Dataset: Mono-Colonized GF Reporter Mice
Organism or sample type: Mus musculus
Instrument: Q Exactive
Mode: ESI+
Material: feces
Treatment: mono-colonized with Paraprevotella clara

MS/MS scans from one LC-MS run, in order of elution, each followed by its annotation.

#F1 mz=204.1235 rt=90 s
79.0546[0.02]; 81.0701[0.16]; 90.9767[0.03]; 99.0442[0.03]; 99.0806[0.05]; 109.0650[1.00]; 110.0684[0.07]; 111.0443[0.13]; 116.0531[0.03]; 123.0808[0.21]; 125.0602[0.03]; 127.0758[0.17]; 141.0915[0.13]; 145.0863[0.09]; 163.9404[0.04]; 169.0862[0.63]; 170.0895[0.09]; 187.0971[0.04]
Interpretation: Main product ions: 169.0862 C9H13O3+, 127.0758 C7H11O2+, 109.0650 C7H9O+. C9H18NO4+; most likely C9H14O4 as [M+NH4]+. No structure assigned. Class: Lactones.
Chance of each structure for C9H14O4 [M+NH4]+: 6% 3-(2,2-dimethyl-5-oxooxolan-3-yl)propanoic acid, CC1(C)OC(=O)CC1CCC(=O)O | 4% 3-hydroxy-5,5-dimethyl-3-(2-oxopropyl)oxolan-2-one, CC(=O)CC1(O)CC(C)(C)OC1=O | 90% other

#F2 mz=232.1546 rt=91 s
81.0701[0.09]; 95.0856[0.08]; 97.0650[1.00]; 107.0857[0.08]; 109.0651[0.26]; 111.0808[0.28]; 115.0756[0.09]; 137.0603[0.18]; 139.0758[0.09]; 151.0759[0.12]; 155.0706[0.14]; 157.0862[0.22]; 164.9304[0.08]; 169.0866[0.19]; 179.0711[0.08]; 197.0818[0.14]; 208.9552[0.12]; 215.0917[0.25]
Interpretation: Fragments: 169.0866 C9H13O3+, 157.0862 C8H13O3+, 137.0603 C8H9O2+, 111.0808 C7H11O+, 109.0651 C7H9O+, 97.0650 C6H9O+. C11H22NO4+; most likely C11H18O4 as [M+NH4]+. No structure assigned.

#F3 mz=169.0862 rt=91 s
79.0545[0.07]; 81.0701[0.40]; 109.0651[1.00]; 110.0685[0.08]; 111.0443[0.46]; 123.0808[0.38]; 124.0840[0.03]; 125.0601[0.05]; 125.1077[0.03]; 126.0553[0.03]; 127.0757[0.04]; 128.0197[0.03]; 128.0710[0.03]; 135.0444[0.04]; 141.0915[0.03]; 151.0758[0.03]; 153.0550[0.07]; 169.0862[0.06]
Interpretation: Fragment formulas: 111.0443 C6H7O2+, 109.0651 C7H9O+. Ion formula C9H13O3+; adduct and structure open.

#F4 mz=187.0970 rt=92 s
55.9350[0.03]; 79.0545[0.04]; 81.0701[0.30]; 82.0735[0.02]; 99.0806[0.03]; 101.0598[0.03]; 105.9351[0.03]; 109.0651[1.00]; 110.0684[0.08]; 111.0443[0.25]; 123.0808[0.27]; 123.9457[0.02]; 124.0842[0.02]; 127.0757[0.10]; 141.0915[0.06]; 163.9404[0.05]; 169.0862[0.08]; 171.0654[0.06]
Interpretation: Fragment formulas: 111.0443 C6H7O2+, 109.0651 C7H9O+, 81.0701 C6H9+. Ion formula C9H15O4+; adduct and structure open.

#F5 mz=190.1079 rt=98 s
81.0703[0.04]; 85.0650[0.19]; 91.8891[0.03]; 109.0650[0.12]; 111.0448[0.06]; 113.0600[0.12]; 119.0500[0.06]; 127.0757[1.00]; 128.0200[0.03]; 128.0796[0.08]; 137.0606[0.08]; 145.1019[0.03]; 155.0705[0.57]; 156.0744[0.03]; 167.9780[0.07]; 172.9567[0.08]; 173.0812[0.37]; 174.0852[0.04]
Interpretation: Fragments: 173.0812 C8H13O4+, 155.0705 C8H11O3+, 127.0757 C7H11O2+. Ion formula C8H16NO4+; adduct and structure open.

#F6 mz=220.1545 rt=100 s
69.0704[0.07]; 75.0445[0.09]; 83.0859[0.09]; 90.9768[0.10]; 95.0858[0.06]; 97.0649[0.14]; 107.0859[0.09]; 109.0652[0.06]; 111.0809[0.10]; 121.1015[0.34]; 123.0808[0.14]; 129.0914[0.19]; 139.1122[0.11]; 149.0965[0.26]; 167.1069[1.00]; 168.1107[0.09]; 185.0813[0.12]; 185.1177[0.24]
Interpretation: Fragment formulas: 185.1177 C10H17O3+, 167.1069 C10H15O2+, 149.0965 C10H13O+. C10H22NO4+; most likely C10H18O4 as [M+NH4]+. No structure assigned.

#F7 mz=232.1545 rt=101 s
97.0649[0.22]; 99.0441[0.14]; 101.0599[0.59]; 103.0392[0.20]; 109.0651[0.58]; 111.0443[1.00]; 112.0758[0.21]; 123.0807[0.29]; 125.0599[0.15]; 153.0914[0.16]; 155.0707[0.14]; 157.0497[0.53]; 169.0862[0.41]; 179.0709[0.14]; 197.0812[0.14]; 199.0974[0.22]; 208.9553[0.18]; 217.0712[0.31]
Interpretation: Main product ions: 111.0443 C6H7O2+, 109.0651 C7H9O+, 101.0599 C5H9O2+. Ion formula C11H22NO4+; adduct and structure open.

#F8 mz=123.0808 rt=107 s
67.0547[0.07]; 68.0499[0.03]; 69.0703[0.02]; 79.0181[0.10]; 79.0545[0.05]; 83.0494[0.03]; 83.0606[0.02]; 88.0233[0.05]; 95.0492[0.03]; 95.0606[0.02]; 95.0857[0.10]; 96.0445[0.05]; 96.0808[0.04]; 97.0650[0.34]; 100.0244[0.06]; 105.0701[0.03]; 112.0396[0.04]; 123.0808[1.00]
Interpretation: Assigned ions: 97.0650 C6H9O+, 95.0857 C7H11+, 79.0181 C5H3O+. Ion formula C8H11O+; adduct and structure open.

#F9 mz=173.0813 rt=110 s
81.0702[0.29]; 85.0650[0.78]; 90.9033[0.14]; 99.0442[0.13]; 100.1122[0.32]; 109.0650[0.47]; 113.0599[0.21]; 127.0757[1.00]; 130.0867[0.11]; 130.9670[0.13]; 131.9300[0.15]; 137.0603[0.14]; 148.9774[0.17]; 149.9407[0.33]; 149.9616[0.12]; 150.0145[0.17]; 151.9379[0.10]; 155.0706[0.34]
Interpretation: Assigned ions: 155.0706 C8H11O3+, 127.0757 C7H11O2+, 109.0650 C7H9O+, 85.0650 C5H9O+. C8H13O4+; most likely C8H12O4 as [M+H]+. No structure assigned.

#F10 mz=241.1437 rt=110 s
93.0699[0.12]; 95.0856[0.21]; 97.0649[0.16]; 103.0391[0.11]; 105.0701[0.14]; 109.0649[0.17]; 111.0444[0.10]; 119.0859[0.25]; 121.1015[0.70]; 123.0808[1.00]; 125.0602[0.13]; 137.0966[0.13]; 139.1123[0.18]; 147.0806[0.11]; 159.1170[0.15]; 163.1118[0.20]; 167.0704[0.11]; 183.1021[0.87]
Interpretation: C13H21O4+; most likely C13H20O4 as [M+H]+. No structure assigned.

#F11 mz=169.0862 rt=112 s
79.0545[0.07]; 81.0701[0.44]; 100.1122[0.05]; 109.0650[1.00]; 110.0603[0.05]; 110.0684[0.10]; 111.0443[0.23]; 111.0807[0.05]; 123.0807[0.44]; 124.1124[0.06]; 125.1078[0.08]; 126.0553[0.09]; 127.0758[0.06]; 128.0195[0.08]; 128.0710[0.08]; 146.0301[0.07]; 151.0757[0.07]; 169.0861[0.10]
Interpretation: Fragment formulas: 111.0443 C6H7O2+, 109.0650 C7H9O+, 81.0701 C6H9+, 79.0545 C6H7+. Ion formula C9H13O3+; adduct and structure open.

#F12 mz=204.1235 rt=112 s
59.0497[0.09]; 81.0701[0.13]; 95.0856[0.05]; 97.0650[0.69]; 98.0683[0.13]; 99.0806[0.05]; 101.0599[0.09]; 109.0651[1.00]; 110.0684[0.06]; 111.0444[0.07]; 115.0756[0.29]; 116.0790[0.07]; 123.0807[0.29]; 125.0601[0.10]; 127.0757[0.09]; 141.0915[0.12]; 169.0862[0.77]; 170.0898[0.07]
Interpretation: Assigned ions: 169.0862 C9H13O3+, 109.0651 C7H9O+. C9H18NO4+; most likely C9H14O4 as [M+NH4]+. No structure assigned.

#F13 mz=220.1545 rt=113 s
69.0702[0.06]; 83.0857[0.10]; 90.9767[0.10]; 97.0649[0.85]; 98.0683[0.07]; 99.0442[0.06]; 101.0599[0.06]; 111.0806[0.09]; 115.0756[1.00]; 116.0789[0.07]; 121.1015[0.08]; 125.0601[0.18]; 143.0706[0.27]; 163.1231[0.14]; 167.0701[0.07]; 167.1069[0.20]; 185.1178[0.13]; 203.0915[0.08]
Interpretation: Assigned ions: 143.0706 C7H11O3+, 115.0756 C6H11O2+, 97.0649 C6H9O+. C10H22NO4+; most likely C10H18O4 as [M+NH4]+. No structure assigned.

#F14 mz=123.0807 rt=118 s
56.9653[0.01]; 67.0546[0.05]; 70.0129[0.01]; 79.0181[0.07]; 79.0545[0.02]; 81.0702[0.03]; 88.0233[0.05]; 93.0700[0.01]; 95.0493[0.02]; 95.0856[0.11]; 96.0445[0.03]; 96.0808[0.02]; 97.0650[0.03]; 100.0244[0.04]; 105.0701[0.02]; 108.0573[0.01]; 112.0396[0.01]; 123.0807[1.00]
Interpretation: Ion formula C8H11O+; adduct and structure open.

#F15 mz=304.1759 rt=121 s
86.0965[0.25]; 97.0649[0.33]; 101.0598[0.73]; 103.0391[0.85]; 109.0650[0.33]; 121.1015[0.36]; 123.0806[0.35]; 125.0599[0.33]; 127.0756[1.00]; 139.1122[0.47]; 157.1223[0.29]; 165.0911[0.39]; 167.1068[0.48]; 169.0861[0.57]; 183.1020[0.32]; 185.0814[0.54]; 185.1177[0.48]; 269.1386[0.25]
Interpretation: Peaks explained: 169.0861 C9H13O3+, 127.0756 C7H11O2+, 103.0391 C4H7O3+, 101.0598 C5H9O2+. Ion formula C14H26NO6+; adduct and structure open.

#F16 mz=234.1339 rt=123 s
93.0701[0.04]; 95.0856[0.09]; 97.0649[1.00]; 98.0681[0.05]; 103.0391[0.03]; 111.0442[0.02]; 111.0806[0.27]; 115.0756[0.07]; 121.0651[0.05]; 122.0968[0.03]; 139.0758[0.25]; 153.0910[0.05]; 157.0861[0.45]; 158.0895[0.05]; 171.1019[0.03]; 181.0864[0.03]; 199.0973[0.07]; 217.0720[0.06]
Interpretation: Fragments: 157.0861 C8H13O3+, 111.0806 C7H11O+, 97.0649 C6H9O+. Ion formula C10H20NO5+; adduct and structure open.

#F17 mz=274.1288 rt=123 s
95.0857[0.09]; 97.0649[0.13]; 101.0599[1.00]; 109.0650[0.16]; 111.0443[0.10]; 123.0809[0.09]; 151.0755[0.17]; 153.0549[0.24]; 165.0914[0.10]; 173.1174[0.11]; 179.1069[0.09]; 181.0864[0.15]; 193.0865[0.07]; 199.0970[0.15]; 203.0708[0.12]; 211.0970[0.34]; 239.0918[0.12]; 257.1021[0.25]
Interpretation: Assigned ions: 257.1021 C12H17O6+, 211.0970 C11H15O4+, 153.0549 C8H9O3+, 101.0599 C5H9O2+. Ion formula C12H20NO6+; adduct and structure open.

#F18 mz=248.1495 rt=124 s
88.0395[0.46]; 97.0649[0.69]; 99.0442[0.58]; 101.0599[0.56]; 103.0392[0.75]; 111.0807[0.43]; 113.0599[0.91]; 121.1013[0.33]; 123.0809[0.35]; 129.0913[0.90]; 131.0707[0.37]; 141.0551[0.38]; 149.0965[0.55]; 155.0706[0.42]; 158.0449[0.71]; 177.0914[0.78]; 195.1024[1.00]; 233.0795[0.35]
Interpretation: Peaks explained: 195.1024 C11H15O3+, 113.0599 C6H9O2+. Ion formula C11H22NO5+; adduct and structure open.

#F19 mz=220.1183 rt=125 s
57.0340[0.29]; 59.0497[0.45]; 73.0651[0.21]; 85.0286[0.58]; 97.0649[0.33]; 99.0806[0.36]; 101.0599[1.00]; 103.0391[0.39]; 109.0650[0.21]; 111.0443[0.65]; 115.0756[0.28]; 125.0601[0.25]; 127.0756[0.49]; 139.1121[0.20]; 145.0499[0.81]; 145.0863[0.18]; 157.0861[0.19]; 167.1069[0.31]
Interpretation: Peaks explained: 145.0499 C6H9O4+, 101.0599 C5H9O2+. C9H18NO5+; most likely C9H14O5 as [M+NH4]+. No structure assigned.

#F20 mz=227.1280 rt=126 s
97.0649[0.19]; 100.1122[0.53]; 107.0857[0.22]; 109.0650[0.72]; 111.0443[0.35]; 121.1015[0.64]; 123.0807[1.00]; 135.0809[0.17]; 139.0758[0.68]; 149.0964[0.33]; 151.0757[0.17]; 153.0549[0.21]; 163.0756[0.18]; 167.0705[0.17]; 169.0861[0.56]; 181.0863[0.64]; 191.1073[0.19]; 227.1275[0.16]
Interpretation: Assigned ions: 181.0863 C10H13O3+, 169.0861 C9H13O3+, 149.0964 C10H13O+, 139.0758 C8H11O2+, 111.0443 C6H7O2+, 109.0650 C7H9O+. C12H19O4+; most likely C12H18O4 as [M+H]+. No structure assigned.

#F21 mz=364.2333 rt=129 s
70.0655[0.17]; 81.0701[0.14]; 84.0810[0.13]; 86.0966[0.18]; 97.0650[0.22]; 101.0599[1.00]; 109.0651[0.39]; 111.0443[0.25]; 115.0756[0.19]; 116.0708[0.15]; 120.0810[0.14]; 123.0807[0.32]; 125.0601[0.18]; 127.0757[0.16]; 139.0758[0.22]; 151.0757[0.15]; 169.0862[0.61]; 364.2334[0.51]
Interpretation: Peaks explained: 169.0862 C9H13O3+, 109.0651 C7H9O+, 101.0599 C5H9O2+. C17H34NO7+; most likely C17H30O7 as [M+NH4]+. No structure assigned.

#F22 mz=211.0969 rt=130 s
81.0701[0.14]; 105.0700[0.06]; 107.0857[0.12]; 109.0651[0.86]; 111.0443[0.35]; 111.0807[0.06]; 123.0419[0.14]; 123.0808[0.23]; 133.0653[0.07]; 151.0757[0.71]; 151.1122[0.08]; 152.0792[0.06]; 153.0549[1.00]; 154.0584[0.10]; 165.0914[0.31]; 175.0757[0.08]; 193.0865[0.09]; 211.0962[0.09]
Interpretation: Fragments: 153.0549 C8H9O3+, 109.0651 C7H9O+. Ion formula C11H15O4+; adduct and structure open.

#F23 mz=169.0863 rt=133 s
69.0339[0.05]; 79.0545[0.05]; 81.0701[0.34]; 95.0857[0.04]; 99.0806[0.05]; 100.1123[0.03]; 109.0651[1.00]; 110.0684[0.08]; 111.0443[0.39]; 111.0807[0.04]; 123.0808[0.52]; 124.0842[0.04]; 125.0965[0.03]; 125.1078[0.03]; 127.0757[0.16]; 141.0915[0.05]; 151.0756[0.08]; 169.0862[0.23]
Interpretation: Peaks explained: 111.0443 C6H7O2+, 109.0651 C7H9O+. Ion formula C9H13O3+; adduct and structure open.

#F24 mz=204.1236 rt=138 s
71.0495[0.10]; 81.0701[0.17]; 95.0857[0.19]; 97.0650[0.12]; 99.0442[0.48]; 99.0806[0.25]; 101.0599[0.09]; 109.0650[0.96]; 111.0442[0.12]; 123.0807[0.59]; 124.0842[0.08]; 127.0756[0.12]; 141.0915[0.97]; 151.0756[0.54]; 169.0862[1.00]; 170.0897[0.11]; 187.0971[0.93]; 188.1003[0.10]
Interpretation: Peaks explained: 169.0862 C9H13O3+, 141.0915 C8H13O2+, 109.0650 C7H9O+. Ion formula C9H18NO4+; adduct and structure open.

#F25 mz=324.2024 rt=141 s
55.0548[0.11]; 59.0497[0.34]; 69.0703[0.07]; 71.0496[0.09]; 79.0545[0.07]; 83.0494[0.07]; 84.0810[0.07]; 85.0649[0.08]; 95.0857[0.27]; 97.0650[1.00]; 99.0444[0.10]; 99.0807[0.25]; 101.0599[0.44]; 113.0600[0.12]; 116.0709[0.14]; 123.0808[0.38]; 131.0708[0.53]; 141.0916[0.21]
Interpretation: Main product ions: 131.0708 C6H11O3+, 101.0599 C5H9O2+, 97.0650 C6H9O+, 59.0497 C3H7O+. C14H30NO7+; most likely C14H26O7 as [M+NH4]+. No structure assigned.

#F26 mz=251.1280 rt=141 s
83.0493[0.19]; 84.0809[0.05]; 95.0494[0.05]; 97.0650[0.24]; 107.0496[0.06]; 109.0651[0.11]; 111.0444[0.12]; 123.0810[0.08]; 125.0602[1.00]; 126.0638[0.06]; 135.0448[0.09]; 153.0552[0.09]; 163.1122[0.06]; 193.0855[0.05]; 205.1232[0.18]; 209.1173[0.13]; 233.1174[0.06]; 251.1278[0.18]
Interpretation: Assigned ions: 125.0602 C7H9O2+, 97.0650 C6H9O+. C14H19O4+; most likely C14H18O4 as [M+H]+. No structure assigned.

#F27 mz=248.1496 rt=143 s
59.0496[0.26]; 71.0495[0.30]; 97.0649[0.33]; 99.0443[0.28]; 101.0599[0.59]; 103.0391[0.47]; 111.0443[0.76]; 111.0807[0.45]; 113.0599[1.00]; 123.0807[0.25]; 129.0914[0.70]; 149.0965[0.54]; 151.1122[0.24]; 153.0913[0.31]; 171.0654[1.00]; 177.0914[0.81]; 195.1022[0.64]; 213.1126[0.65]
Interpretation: Fragment formulas: 177.0914 C11H13O2+, 171.0654 C8H11O4+, 113.0599 C6H9O2+, 111.0443 C6H7O2+. C11H22NO5+; most likely C11H18O5 as [M+NH4]+. No structure assigned.

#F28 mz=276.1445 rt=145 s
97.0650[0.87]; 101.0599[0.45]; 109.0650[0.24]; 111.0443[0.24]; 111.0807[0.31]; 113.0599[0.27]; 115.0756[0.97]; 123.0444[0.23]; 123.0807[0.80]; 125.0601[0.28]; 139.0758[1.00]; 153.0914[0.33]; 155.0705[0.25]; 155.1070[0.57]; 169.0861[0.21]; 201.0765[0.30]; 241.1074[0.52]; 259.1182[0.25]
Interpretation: Fragment formulas: 155.1070 C9H15O2+, 139.0758 C8H11O2+, 115.0756 C6H11O2+, 97.0650 C6H9O+. Ion formula C12H22NO6+; adduct and structure open.

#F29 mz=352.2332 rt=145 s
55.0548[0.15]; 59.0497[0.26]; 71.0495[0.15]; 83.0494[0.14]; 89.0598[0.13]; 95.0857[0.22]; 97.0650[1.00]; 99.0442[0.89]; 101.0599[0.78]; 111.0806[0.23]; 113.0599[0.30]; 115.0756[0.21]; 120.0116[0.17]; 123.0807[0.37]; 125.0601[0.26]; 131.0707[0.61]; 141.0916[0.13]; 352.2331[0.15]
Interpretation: Main product ions: 101.0599 C5H9O2+, 99.0442 C5H7O2+, 97.0650 C6H9O+. C16H34NO7+; most likely C16H30O7 as [M+NH4]+. No structure assigned.
